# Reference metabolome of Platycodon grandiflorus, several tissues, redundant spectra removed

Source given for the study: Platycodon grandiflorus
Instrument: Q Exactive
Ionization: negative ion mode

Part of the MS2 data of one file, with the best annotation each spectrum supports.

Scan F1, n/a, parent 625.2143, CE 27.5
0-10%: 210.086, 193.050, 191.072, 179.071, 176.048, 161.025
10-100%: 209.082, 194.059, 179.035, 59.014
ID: Likely formula C27H34O13 ([M+CH3COO]-, ion C29H37O15-). Estimated probability 0.81.
Annotated peaks: 209.082 = C11H13O4- | 194.059 = C10H10O4-• | 193.050 = C10H9O4- | 191.072 = C11H11O3- | 179.071 = C10H11O3- | 179.035 = C9H7O4- | 161.025 = C9H5O3- | 59.014 = C2H3O2-

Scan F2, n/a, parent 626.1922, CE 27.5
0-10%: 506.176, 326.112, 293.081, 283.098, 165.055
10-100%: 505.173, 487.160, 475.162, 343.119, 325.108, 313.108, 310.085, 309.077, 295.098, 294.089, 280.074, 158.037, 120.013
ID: No confident match or formula.

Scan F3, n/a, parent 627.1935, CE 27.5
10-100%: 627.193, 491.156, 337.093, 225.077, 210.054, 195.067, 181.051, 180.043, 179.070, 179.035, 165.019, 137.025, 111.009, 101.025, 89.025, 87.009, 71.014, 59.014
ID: The ion is C28H35O16-. Estimated probability 0.97.
Annotated peaks: 627.193 = precursor | 491.156 = C24H27O11- loss of C4H8O5 | 337.093 = C16H17O8- | 225.077 = C11H13O5- | 210.054 = C10H10O5-• | 195.067 = C10H11O4- | 181.051 = C9H9O4- | 180.043 = C9H8O4-• | 179.035 = C9H7O4- | 165.019 = C8H5O4- | 137.025 = C7H5O3- | 111.009 = C5H3O3- | 101.025 = C4H5O3- | 89.025 = C3H5O3- | 87.009 = C3H3O3- | 71.014 = C3H3O2- | 59.014 = C2H3O2-
